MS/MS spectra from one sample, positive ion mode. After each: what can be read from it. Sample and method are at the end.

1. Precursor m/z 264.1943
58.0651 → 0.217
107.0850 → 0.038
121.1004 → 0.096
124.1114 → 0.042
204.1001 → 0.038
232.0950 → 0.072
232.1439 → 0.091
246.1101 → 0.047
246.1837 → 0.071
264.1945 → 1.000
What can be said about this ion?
Ion formula C16H26NO2+; adduct and structure open. Estimated probability 1.00. RT 3.9 min.
Peak assignments: 58.0651 C3H8N+; 107.0850 C8H11+; 121.1004 C9H13+; 124.1114 C8H14N+; 232.1439 C15H20O2+•; 246.1837 C16H24NO+ loss of H2O; 264.1945 precursor

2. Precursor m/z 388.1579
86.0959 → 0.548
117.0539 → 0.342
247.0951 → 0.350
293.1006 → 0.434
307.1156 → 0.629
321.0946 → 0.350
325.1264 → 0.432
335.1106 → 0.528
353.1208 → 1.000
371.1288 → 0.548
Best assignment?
Ion formula C17H26NO9+; adduct and structure open. Class: Prenol lipids. Estimated probability 1.00. RT 3.9 min.
Peak assignments: 117.0539 C5H9O3+; 247.0951 C14H15O4+; 293.1006 C15H17O6+ loss of C2H9NO3; 307.1156 C16H19O6+ loss of CH7NO3; 321.0946 C16H17O7+ loss of CH9NO2; 325.1264 C16H21O7+ loss of CH5NO2; 335.1106 C17H19O7+ loss of 2 H2O + NH3; 353.1208 C17H21O8+ loss of H2O + NH3

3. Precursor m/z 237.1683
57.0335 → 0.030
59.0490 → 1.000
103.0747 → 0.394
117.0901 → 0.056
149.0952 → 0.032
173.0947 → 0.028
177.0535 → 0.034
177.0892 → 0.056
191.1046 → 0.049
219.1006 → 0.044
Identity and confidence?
Likely formula C11H24O5 ([M+H]+, ion C11H25O5+). Class: Organooxygen compounds. Estimated probability 0.94. RT 3.9 min.
Peak assignments: 59.0490 C3H7O+; 103.0747 C5H11O2+; 117.0901 C6H13O2+

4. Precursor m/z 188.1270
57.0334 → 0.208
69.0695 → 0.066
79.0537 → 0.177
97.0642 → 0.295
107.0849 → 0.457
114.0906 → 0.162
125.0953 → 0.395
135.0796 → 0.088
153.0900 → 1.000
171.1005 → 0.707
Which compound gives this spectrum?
Ion formula C9H18NO3+; adduct and structure open. Estimated probability 1.00. RT 3.9 min.
Peak assignments: 57.0334 C3H5O+; 69.0695 C5H9+; 79.0537 C6H7+; 97.0642 C6H9O+ loss of C3H9NO2; 107.0849 C8H11+ loss of CH7NO3; 125.0953 C8H13O+ loss of CH5NO2; 135.0796 C9H11O+ loss of 2 H2O + NH3; 153.0900 C9H13O2+ loss of H2O + NH3; 171.1005 C9H15O3+ loss of NH3

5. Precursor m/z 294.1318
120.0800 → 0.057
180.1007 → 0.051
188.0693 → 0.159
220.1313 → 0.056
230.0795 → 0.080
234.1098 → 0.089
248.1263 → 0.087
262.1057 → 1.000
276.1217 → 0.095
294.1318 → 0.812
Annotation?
Ion formula C15H20NO5+; adduct and structure open. Estimated probability 1.00. RT 3.8 min.
Peak assignments: 120.0800 C8H10N+; 180.1007 C10H14NO2+; 188.0693 C11H10NO2+; 220.1313 C13H18NO2+ loss of C2H2O3; 230.0795 C13H12NO3+ loss of C2H8O2; 248.1263 C14H18NO3+ loss of CH2O2; 262.1057 C14H16NO4+ loss of CH4O; 276.1217 C15H18NO4+ loss of H2O; 294.1318 precursor

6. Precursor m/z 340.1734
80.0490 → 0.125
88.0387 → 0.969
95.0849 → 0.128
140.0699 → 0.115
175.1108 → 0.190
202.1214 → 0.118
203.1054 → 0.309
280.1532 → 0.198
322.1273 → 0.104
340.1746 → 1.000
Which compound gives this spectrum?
Likely formula C17H25NO6 ([M+H]+, ion C17H26NO6+). Estimated probability 0.87. RT 3.9 min.
Peak assignments: 80.0490 C5H6N+; 88.0387 C3H6NO2+; 95.0849 C7H11+; 140.0699 C7H10NO2+; 175.1108 C12H15O+; 202.1214 C13H16NO+; 203.1054 C13H15O2+; 280.1532 C15H22NO4+ loss of C2H4O2; 340.1746 precursor

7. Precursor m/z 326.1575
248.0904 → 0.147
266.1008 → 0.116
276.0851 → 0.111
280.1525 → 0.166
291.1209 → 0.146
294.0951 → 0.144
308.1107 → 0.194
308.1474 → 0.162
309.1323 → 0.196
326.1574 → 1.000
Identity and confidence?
Ion formula C16H24NO6+; adduct and structure open. Estimated probability 0.97. RT 4.0 min.
Peak assignments: 248.0904 C13H14NO4+ loss of C3H10O2; 266.1008 C13H16NO5+ loss of C3H8O; 280.1525 C15H22NO4+ loss of CH2O2; 291.1209 C16H19O5+ loss of H2O + NH3; 308.1474 C16H22NO5+ loss of H2O; 309.1323 C16H21O6+ loss of NH3; 326.1574 precursor

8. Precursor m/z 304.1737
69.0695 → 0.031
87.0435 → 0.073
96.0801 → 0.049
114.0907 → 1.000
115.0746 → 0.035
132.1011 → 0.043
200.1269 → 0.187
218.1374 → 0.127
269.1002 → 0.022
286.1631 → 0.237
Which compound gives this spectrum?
Likely formula C14H25NO6 ([M+H]+, ion C14H26NO6+). Estimated probability 0.99. RT 4.0 min.
Peak assignments: 87.0435 C4H7O2+; 96.0801 C6H10N+; 114.0907 C6H12NO+; 132.1011 C6H14NO2+; 200.1269 C10H18NO3+; 218.1374 C10H20NO4+ loss of C4H6O2; 286.1631 C14H24NO5+ loss of H2O

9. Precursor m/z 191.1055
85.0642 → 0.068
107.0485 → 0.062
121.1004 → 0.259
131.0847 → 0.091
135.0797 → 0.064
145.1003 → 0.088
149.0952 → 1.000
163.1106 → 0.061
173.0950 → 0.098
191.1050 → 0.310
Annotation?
Ion formula C12H15O2+; adduct and structure open. Estimated probability 1.00. RT 4.0 min.
Peak assignments: 85.0642 C5H9O+; 107.0485 C7H7O+ loss of C5H8O; 121.1004 C9H13+ loss of C3H2O2; 131.0847 C10H11+ loss of C2H4O2; 135.0797 C9H11O+ loss of C3H4O; 145.1003 C11H13+ loss of CH2O2; 149.0952 C10H13O+ loss of C2H2O; 163.1106 C11H15O+ loss of CO; 173.0950 C12H13O+ loss of H2O; 191.1050 precursor

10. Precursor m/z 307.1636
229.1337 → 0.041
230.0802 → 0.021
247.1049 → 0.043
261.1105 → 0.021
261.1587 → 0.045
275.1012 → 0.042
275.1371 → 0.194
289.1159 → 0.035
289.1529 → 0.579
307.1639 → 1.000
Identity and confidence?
Likely formula C16H22N2O4 ([M+H]+, ion C16H23N2O4+). Estimated probability 0.74. RT 3.9 min.
Peak assignments: 261.1587 C15H21N2O2+ loss of CH2O2; 275.1371 C15H19N2O3+ loss of CH4O; 289.1529 C16H21N2O3+ loss of H2O; 307.1639 precursor

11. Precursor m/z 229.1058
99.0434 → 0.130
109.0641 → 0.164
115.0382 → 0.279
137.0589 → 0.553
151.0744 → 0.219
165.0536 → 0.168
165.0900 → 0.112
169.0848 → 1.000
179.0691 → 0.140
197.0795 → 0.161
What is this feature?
Likely formula C11H16O5 ([M+H]+, ion C11H17O5+). Estimated probability 0.95. RT 3.9 min.
Peak assignments: 99.0434 C5H7O2+; 109.0641 C7H9O+; 115.0382 C5H7O3+; 137.0589 C8H9O2+ loss of C3H8O3; 151.0744 C9H11O2+ loss of C2H6O3; 165.0536 C9H9O3+ loss of C2H8O2; 165.0900 C10H13O2+ loss of CH2O2 + H2O; 169.0848 C9H13O3+ loss of C2H4O2; 179.0691 C10H11O3+ loss of CH6O2; 197.0795 C10H13O4+ loss of CH4O

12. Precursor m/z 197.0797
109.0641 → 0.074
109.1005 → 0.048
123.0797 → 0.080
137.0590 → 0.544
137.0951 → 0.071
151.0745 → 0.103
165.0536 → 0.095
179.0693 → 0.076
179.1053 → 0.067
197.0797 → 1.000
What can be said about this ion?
Ion formula C10H13O4+; adduct and structure open. Estimated probability 1.00. May be an in-source fragment of scan 11. RT 3.9 min.
Peak assignments: 109.0641 C7H9O+ loss of C3H4O3; 109.1005 C8H13+ loss of C2O4; 123.0797 C8H11O+ loss of C2H2O3; 137.0590 C8H9O2+ loss of C2H4O2; 151.0745 C9H11O2+ loss of CH2O2; 165.0536 C9H9O3+ loss of CH4O; 179.0693 C10H11O3+ loss of H2O; 197.0797 precursor

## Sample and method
Source given for the study: environmental samples
Extract: PPL solid-phase extraction
Method: laboratory 30
Material: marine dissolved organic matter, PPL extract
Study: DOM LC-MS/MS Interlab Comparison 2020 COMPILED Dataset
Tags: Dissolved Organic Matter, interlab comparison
